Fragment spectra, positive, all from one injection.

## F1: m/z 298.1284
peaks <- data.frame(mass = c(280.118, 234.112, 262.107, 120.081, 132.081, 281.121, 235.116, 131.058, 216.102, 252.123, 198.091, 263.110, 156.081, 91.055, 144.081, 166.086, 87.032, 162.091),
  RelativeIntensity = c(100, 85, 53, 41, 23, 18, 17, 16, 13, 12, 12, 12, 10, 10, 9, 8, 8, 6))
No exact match. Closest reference: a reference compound, O=CC(NC(Cc1ccccc1)C(=O)O)C(O)C(O)C(O)CO ([M+H]+ 328.1391), shifted by -30.0106 (-CH2O). Likely C14H19NO6, observed as [M+H]+. The link is tentative. tR 32 s.
Annotated peaks: 280.118 C14H18NO5+; 262.107 C14H16NO4+; 252.123 C13H18NO4+; 234.112 C13H16NO3+; 216.102 C13H14NO2+; 198.091 C13H12NO+; 166.086 C9H12NO2+; 162.091 C10H12NO+; 156.081 C11H10N+; 144.081 C10H10N+; 132.081 C9H10N+; 120.081 C8H10N+; 91.055 C7H7+

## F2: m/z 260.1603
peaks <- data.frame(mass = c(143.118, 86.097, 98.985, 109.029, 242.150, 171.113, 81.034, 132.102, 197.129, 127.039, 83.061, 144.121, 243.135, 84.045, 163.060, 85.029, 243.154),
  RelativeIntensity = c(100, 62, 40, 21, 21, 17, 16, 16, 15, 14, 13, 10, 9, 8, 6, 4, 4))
Ion C11H22N3O4+, likely [M+H]+ of C11H21N3O4; structure open. Confidence 0.99. tR 37 s.
Annotated peaks: 243.135 C11H19N2O4+; 242.150 C11H20N3O3+; 197.129 C10H17N2O2+; 171.113 C8H15N2O2+; 143.118 C7H15N2O+; 132.102 C6H14NO2+; 127.039 C6H7O3+; 109.029 C6H5O2+; 86.097 C5H12N+; 85.029 C4H5O2+; 84.045 C4H6NO+; 83.061 C4H7N2+; 81.034 C5H5O+

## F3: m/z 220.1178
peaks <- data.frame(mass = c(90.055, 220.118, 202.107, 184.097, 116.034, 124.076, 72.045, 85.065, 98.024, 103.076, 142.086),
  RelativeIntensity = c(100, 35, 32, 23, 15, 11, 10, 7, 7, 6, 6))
[M+H]+, C9H17NO5, CC(C)(CO)C(O)C(=O)NCCC(=O)O, pantothenic acid [level 2] Isomers are not excluded. tR 37 s.
Annotated peaks: 220.118 C9H18NO5+ (precursor); 202.107 C9H16NO4+; 184.097 C9H14NO3+; 142.086 C7H12NO2+; 124.076 C7H10NO+; 116.034 C4H6NO3+ from *C(=O)NCCC(=O)O; 103.076 C5H11O2+ from *C(O)C(C)(C)CO; 98.024 C4H4NO2+; 90.055 C3H8NO2+; 85.065 C5H9O+; 72.045 C3H6NO+

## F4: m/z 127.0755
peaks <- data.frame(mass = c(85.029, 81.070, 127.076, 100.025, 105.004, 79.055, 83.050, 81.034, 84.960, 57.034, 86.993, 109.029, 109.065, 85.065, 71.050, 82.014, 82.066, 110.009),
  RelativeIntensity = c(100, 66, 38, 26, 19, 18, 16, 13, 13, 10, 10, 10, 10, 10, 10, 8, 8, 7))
The ion is C7H11O2+. Confidence 1.00. tR 38 s.
Annotated peaks: 127.076 C7H11O2+ (precursor); 109.065 C7H9O+; 85.065 C5H9O+; 85.029 C4H5O2+; 83.050 C5H7O+; 81.070 C6H9+; 81.034 C5H5O+; 79.055 C6H7+; 71.050 C4H7O+; 57.034 C3H5O+

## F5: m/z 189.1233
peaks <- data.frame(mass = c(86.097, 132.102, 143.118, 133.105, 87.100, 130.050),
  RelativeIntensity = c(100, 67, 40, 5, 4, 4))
Ion C8H17N2O3+, likely [M+H]+ of C8H16N2O3; structure open. Confidence 0.96. tR 39 s.
Annotated peaks: 143.118 C7H15N2O+; 132.102 C6H14NO2+; 130.050 C5H8NO3+; 86.097 C5H12N+
Candidates for C8H16N2O3 [M+H]+, with the chance of each: 0.15 Gly-Ile, CCC(C)C(NC(=O)CN)C(=O)O; 0.12 Gly-Leu, CC(C)CC(NC(=O)CN)C(=O)O; 0.73 something else

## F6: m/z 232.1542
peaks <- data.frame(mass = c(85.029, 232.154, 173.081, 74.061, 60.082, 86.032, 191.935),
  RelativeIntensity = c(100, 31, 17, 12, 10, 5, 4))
CAR 4:0, C11H21NO4, [M+H]+; acylcarnitine by its class-specific fragments. Branching and the place of the chain on the backbone are not determined. tR 40 s.
Annotated peaks: 232.154 C11H22NO4+ (precursor); 173.081 C8H13O4+; 85.029 C4H5O2+; 74.061 C3H8NO+; 60.082 C3H10N+

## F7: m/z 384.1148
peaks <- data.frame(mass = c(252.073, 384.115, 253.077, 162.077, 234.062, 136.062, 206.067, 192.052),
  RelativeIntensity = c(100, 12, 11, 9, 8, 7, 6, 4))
Neutral formula C14H17N5O8 ([M+H]+); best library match S-N6-succinyladenosine, SMILES C(O)C1OC(n2cnc3c(NC(CC(=O)O)C(=O)O)ncnc32)C(O)C1O. tR 42 s.
Annotated peaks: 384.115 C14H18N5O8+ (precursor); 192.052 C7H6N5O2+; 136.062 C5H6N5+ protonated adenine

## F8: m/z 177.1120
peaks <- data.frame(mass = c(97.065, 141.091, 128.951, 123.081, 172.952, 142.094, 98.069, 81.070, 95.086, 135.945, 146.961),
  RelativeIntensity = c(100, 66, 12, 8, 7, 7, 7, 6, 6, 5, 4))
Ion C8H17O4+, likely [M+H]+ of C8H16O4; structure open. Confidence 0.96. tR 43 s.
Annotated peaks: 141.091 C8H13O2+; 123.081 C8H11O+; 97.065 C6H9O+; 95.086 C7H11+; 81.070 C6H9+
Candidates for C8H16O4 [M+H]+, with the chance of each: 0.18 CC(O)C1(O)CCC(O)OC1C (in silico); 0.04 2,3-Dihydropyrenophorolic acid, CC(O)CCC(O)CCC(=O)O; 0.78 something else

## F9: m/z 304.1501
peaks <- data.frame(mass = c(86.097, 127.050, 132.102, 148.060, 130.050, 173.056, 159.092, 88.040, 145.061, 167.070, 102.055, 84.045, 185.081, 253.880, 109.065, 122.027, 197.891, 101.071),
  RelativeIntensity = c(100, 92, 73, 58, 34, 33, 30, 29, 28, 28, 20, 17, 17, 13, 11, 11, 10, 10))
Ion C12H22N3O6+, likely [M+H]+ of C12H21N3O6; structure open. Confidence 0.98. tR 43 s.
Annotated peaks: 185.081 C9H13O4+; 173.056 C6H9N2O4+; 167.070 C9H11O3+; 159.092 C10H11N2+; 148.060 C5H10NO4+; 145.061 C5H9N2O3+; 132.102 C6H14NO2+; 130.050 C5H8NO3+; 127.050 C5H7N2O2+; 109.065 C7H9O+; 102.055 C4H8NO2+; 101.071 C4H9N2O+; 88.040 C3H6NO2+; 86.097 C5H12N+; 84.045 C4H6NO+
Candidates for C12H21N3O6 [M+H]+, with the chance of each: 0.11 Gly-Asp-Ile, CCC(C)C(NC(=O)C(CC(=O)O)NC(=O)CN)C(=O)O; 0.07 Gly-Asp-Leu, CC(C)CC(NC(=O)C(CC(=O)O)NC(=O)CN)C(=O)O; 0.82 something else

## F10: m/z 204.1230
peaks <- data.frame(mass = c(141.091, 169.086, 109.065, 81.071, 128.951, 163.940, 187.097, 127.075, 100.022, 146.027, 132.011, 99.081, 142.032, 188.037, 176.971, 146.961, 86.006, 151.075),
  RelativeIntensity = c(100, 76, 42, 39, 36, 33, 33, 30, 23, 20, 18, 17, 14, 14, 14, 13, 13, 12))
Ion C9H18NO4+, likely [M+NH4]+ of C9H14O4; structure open. Confidence 0.98. tR 49 s.
Annotated peaks: 187.097 C9H15O4+; 169.086 C9H13O3+; 151.075 C9H11O2+; 141.091 C8H13O2+; 127.075 C7H11O2+; 109.065 C7H9O+; 99.081 C6H11O+; 81.071 C6H9+
Candidates for C9H14O4 [M+NH4]+, with the chance of each: 0.40 1,1-Cyclopentanediacetic acid, O=C(O)CC1(CC(=O)O)CCCC1; 0.04 3-(2,2-dimethyl-5-oxooxolan-3-yl)propanoic acid, CC1(C)OC(=O)CC1CCC(=O)O; 0.56 something else

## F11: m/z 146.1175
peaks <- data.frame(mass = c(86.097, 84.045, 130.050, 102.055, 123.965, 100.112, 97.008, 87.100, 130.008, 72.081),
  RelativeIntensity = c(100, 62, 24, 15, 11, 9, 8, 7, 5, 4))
The ion is C7H16NO2+. Confidence 1.00. tR 51 s.
Annotated peaks: 102.055 C4H8NO2+; 100.112 C6H14N+; 86.097 C5H12N+; 84.045 C4H6NO+; 72.081 C4H10N+

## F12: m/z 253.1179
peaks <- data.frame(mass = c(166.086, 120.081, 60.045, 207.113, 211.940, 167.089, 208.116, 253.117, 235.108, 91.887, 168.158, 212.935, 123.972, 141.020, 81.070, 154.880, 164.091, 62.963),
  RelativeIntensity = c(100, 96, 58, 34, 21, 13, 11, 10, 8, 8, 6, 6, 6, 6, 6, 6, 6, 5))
[M+H]+ of C12H16N2O4: Ser-phe, NC(CO)C(=O)NC(Cc1ccccc1)C(=O)O, or an isomer much like it. Confidence 0.91. tR 51 s.
Annotated peaks: 253.117 C12H17N2O4+ (precursor); 235.108 C12H15N2O3+; 207.113 C11H15N2O2+; 166.086 C9H12NO2+; 120.081 C8H10N+; 81.070 C6H9+; 60.045 C2H6NO+
Candidates for C12H16N2O4 [M+H]+, with the chance of each: 0.91 Ser-phe, NC(CO)C(=O)NC(Cc1ccccc1)C(=O)O; 0.09 something else

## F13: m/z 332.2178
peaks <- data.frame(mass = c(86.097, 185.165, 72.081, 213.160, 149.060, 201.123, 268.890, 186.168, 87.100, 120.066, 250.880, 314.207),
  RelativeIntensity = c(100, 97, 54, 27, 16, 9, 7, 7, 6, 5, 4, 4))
Ion C15H30N3O5+, likely [M+H]+ of C15H29N3O5; structure open. Confidence 0.97. tR 52 s.
Annotated peaks: 213.160 C11H21N2O2+; 201.123 C9H17N2O3+; 185.165 C10H21N2O+; 149.060 C9H9O2+; 120.066 C4H10NO3+; 86.097 C5H12N+; 72.081 C4H10N+
Candidates for C15H29N3O5 [M+H]+, with the chance of each: 0.09 Leu-Val-Thr, CC(C)CC(N)C(=O)NC(C(=O)NC(C(=O)O)C(C)O)C(C)C; 0.03 Ile-Val-Thr, CCC(C)C(N)C(=O)NC(C(=O)NC(C(=O)O)C(C)O)C(C)C; 0.88 something else

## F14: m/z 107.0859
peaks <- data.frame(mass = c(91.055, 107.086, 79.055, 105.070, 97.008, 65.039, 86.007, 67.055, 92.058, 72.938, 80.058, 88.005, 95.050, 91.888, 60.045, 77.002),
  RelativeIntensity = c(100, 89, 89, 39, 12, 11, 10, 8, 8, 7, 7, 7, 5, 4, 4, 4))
The ion is C8H11+. Confidence 1.00. tR 54 s.
Annotated peaks: 107.086 C8H11+ (precursor); 91.055 C7H7+; 79.055 C6H7+; 67.055 C5H7+; 65.039 C5H5+
Candidates for C8H12O [M+H-H2O]+, with the chance of each: 0.07 2,5-dimethylcyclohexa-2,4-dien-1-ol, CC1=CC=C(C)C(O)C1; 0.06 1,5-dimethylcyclohexa-2,4-dien-1-ol, CC1=CC=CC(C)(O)C1; 0.05 1,4-dimethylcyclohexa-2,4-dien-1-ol, CC1=CCC(C)(O)C=C1; 0.82 something else

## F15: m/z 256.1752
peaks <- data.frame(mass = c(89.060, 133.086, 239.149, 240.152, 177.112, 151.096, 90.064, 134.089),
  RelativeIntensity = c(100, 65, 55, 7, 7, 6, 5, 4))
[M+NH4]+ of C10H22O6: pentaethylene glycol, OCCOCCOCCOCCOCCO. Confidence 0.91. tR 58 s.
Annotated peaks: 239.149 C10H23O6+; 177.112 C8H17O4+ from *CCOCCOCCOCCO; 151.096 C6H15O4+ from *OCCOCCOCCO; 133.086 C6H13O3+ from *CCOCCOCCO; 89.060 C4H9O2+ from *CCOCCO
Candidates for C10H22O6 [M+NH4]+, with the chance of each: 0.91 pentaethylene glycol, OCCOCCOCCOCCOCCO; 0.09 something else

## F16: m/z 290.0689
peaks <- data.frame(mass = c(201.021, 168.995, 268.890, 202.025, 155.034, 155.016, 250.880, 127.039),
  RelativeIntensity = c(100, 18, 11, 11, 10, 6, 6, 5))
The ion is C11H16NO6S+. Confidence 0.99. tR 59 s.
Annotated peaks: 201.021 C8H9O4S+; 168.995 C7H5O3S+; 155.034 C7H7O4+; 155.016 C7H7O2S+; 127.039 C6H7O3+

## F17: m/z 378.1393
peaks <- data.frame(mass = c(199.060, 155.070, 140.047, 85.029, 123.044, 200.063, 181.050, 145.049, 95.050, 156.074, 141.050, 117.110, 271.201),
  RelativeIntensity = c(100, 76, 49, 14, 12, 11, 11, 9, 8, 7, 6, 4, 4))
[M+NH4]+ of C15H20O10: Glucosyringic acid, COc1cc(C(=O)O)cc(OC)c1OC1OC(CO)C(O)C(O)C1O, or an isomer much like it. Confidence 0.93. tR 60 s.
Annotated peaks: 199.060 C9H11O5+; 181.050 C9H9O4+; 155.070 C8H11O3+; 145.049 C6H9O4+; 140.047 C7H8O3+•; 123.044 C7H7O2+; 95.050 C6H7O+; 85.029 C4H5O2+
Candidates for C15H20O10 [M+NH4]+, with the chance of each: 0.40 Glucosyringic acid, COc1cc(C(=O)O)cc(OC)c1OC1OC(CO)C(O)C(O)C1O; 0.12 Benzoic acid + 1O, 2MeO, O-Hex, COc1cc(C(=O)OC2OC(CO)C(O)C(O)C2O)cc(OC)c1O; 0.48 something else

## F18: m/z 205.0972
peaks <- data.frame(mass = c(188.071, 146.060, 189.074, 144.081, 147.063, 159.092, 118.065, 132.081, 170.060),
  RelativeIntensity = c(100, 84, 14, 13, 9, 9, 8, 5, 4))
Level 2: Tryptophan | C11H12N2O2 | [M+H]+ | NC(Cc1c[nH]c2ccccc12)C(=O)O Ambiguous: O=C(O)CNCc1c[nH]c2ccccc12 fits too. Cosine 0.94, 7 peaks. tR 63 s.
Annotated peaks: 188.071 C11H10NO2+; 170.060 C11H8NO+; 159.092 C10H11N2+; 146.060 C9H8NO+; 144.081 C10H10N+; 132.081 C9H10N+; 118.065 C8H8N+

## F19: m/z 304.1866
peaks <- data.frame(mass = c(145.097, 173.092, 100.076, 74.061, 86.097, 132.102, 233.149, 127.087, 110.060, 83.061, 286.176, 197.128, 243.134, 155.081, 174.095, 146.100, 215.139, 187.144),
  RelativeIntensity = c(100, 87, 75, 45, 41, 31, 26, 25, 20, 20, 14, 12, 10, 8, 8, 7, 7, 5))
Ion C13H26N3O5+, likely [M+H]+ of C13H25N3O5; structure open. Confidence 0.99. tR 64 s.
Annotated peaks: 286.176 C13H24N3O4+; 243.134 C11H19N2O4+; 233.149 C10H21N2O4+; 215.139 C10H19N2O3+; 197.128 C10H17N2O2+; 187.144 C9H19N2O2+; 173.092 C7H13N2O3+; 155.081 C7H11N2O2+; 145.097 C6H13N2O2+; 132.102 C6H14NO2+; 127.087 C6H11N2O+; 110.060 C6H8NO+; 100.076 C5H10NO+; 86.097 C5H12N+; 83.061 C4H7N2+; 74.061 C3H8NO+
Candidates for C13H25N3O5 [M+H]+, with the chance of each: 0.11 Ala-Thr-Leu, CC(C)CC(NC(=O)C(NC(=O)C(C)N)C(C)O)C(=O)O; 0.06 Thr-Ala-Leu, CC(C)CC(NC(=O)C(C)NC(=O)C(N)C(C)O)C(=O)O; 0.04 Ala-Thr-Ile, CCC(C)C(NC(=O)C(NC(=O)C(C)N)C(C)O)C(=O)O; 0.79 something else

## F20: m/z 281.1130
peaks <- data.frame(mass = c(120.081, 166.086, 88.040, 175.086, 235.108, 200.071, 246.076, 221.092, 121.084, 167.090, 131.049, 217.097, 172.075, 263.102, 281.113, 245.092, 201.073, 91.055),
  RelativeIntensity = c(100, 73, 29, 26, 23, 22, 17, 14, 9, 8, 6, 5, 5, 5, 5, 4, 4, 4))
Neutral formula C13H16N2O5 ([M+H]+); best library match Asp-Phe, SMILES NC(CC(=O)O)C(O)=NC(Cc1ccccc1)C(=O)O. No standard was run, so an isomer is possible. tR 65 s.
Annotated peaks: 281.113 C13H17N2O5+ (precursor); 263.102 C13H15N2O4+; 245.092 C13H13N2O3+; 235.108 C12H15N2O3+; 221.092 C11H13N2O3+ from *C(N)C(O)=NC(Cc1ccccc1)C(=O)O; 217.097 C12H13N2O2+; 200.071 C12H10NO2+; 175.086 C10H11N2O+; 172.075 C11H10NO+; 166.086 C9H12NO2+; 131.049 C9H7O+; 120.081 C8H10N+ phenylalanine immonium; 91.055 C7H7+ benzyl/tropylium; 88.040 C3H6NO2+

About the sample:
Organism or sample type: Homo sapiens
Instrument: Q Exactive
Study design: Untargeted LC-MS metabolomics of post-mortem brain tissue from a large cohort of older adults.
Run details: material: brain tissue
Project: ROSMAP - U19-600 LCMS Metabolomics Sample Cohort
